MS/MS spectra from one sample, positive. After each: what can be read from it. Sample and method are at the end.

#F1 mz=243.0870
- over 50%: 172.087 [C10H10N3+ loss of C2HNO2] 216.076 [C11H10N3O2+ loss of HCN] 243.087 [precursor]
- 15 to 50%: 198.066 [C11H8N3O+ loss of CH3NO] 170.071 [C10H8N3+ loss of C2H3NO2] 145.077
- 4 to 15%: 173.091 217.080 200.081 [C11H10N3O+ loss of HNCO] 199.069 157.067 190.096 130.064 [C9H8N+ loss of C3H3N3O2]
- up to 4%: 103.055 [C8H7+ loss of C4H4N4O2]
Identity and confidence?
Putatively lumichrome (C12H10N4O2, [M+H]+): Cc1cc2nc3[nH]c(=O)[nH]c(=O)c3nc2cc1C. Elutes at 204 s.

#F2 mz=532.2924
- over 50%: 335.236 [C24H31O+ loss of C2H15NO7S] 460.250 [C26H38NO4S+ loss of H8O4]
- 15 to 50%: 317.226 [C24H29+] 126.021 [C2H8NO3S+] 208.064 [C7H14NO4S+] 227.142 [C16H19O+] 478.261 [C26H40NO5S+ loss of 3 H2O] 336.240 353.246 [C24H33O2+ loss of C2H13NO6S] 209.132 [C16H17+] 225.163 [C17H21+] 461.255 235.149 [C18H19+] 253.159 [C18H21O+]
Identity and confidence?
Likely formula C26H45NO8S ([M+H]+, ion C26H46NO8S+). Elutes at 212 s.
Possible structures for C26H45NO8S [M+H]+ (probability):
CC(CCC(=O)NCCS(=O)(=O)O)C1CCC2(O)C3C(O)CC4CC(O)CC(O)C4(C)C3CCC12C: 4%
CC(CCC(=O)NCCS(=O)(=O)O)C1CCC2C3C(O)C(O)C4CC(O)CCC4(C)C3CC(O)C12C (in silico): 3%
CC(CCC(=O)NCCS(=O)(=O)O)C1CCC2C3C(O)CC4CC(O)CC(O)C4(C)C3CC(O)C12C (in silico): 3%
not listed: 90%

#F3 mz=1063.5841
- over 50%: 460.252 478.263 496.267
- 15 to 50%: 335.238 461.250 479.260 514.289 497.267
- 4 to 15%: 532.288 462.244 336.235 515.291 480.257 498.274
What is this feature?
The ion is C52H91N2O16S2+. Elutes at 214 s.

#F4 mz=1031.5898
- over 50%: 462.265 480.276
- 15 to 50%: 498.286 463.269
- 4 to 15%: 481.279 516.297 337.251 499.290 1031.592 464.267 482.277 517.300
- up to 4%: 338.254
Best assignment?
The ion is C52H91N2O14S2+. Likely class: Steroids and steroid derivatives. Elutes at 238 s.

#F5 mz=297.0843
- over 50%: 279.074 [C14H10F3N2O+ loss of H2O]
- 15 to 50%: 297.084 [precursor] 280.076
- 4 to 15%: 264.050 [C13H7F3N2O+•] 259.067
- up to 4%: 239.061 [C11H9F2N2O2+ loss of C3H3F]
Which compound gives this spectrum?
Putatively Flunixin (C14H11F3N2O2, [M+H]+): Cc1c(Nc2ncccc2C(=O)O)cccc1C(F)(F)F. Elutes at 273 s.

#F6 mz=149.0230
- over 50%: 149.024 [precursor] 121.028 [C7H5O2+ loss of CO]
- 4 to 15%: 111.046 122.034
What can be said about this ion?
The ion is C8H5O3+. Elutes at 291 s.

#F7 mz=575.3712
- over 50%: 504.313 [C29H46NO4S+ loss of H9NO3]
- 15 to 50%: 505.317 379.300
- 4 to 15%: 380.296 145.101 [C11H13+] 159.118 522.324 [C29H48NO5S+ loss of 2 H2O + NH3] 542.287 227.178 [C17H23+] 506.319 253.195 [C19H25+] 126.022 [C2H8NO3S+] 148.003 250.111 [C10H20NO4S+]
Annotation?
Likely formula C29H51NO7S ([M+NH4]+, ion C29H55N2O7S+). Likely class: Steroids and steroid derivatives. Elutes at 296 s.
Possible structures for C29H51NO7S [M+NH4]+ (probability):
CC(CCCC(C)C1CCC2C3C(O)CC4CC(O)CCC4(C)C3CC(O)C12C)C(=O)NCCS(=O)(=O)O: 47%
not listed: 53%

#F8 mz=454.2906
- over 50%: 313.272 [C19H37O3+ loss of C2H8NO4P]
- 15 to 50%: 314.276 222.093
- 4 to 15%: 257.242 95.086 [C7H11+] 282.275 239.238 [C16H31O+] 109.099 223.096 311.260 275.259 [C16H35O3+ loss of C5H10NO4P]
- up to 4%: 116.068 240.242 315.284
What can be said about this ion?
lysophosphatidylethanolamine; LPE 16:0; C21H44NO7P; [M+H]+. Elutes at 345 s.

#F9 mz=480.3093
- over 50%: 184.073 [C5H15NO4P+] 339.288 [C21H39O3+ loss of C2H8NO4P] 104.106 [C5H14NO+]
- 15 to 50%: 340.292 125.000 [C2H6O4P+]
- 4 to 15%: 308.292 [C20H38NO+ loss of C3H9O6P] 181.026 [C5H10O5P+] 240.100 437.232 393.208 177.112 [C8H17O4+] 305.154 147.078 133.087
What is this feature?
The ion is C23H47NO7P+. Elutes at 362 s.

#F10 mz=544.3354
- over 50%: 485.260 [C23H43NaO7P+ loss of C3H9N] 184.073 104.106 [C5H14NO+]
- 15 to 50%: 146.981 [C2H5NaO4P+] 486.268 339.288
- 4 to 15%: 544.327 147.080 [C10H11O+] 133.086 142.940 340.288 487.267 177.109 176.991 [C3H7NaO5P+]
What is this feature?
Likely formula C26H52NO7P ([M+Na]+, ion C26H52NNaO7P+). Elutes at 363 s.

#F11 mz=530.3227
- over 50%: 389.302 [C25H41O3+ loss of C2H8NO4P]
- 15 to 50%: 390.309 [C25H42O3+•] 358.311 [C24H40NO+ loss of C3H9O6P]
- 4 to 15%: 133.086 119.085 [C9H11+] 105.070 [C8H9+] 121.102 203.177 184.075 [C12H10NO+] 359.315 145.100 [C11H13+] 147.118 216.062 [C5H15NO6P+] 95.086 [C7H11+]
Which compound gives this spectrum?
The ion is C27H49NO7P+. Elutes at 366 s.

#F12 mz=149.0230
- over 50%: 149.023 [precursor] 121.028 [C7H5O2+ loss of CO]
- 4 to 15%: 122.025 111.041
What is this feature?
The ion is C8H5O3+. Elutes at 448 s.

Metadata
Source given for the study: animalia
Acquired on: maXis
Preparation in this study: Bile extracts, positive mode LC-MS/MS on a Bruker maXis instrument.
Material: bile
Method: positive mode LC-MS/MS, maXis
Project: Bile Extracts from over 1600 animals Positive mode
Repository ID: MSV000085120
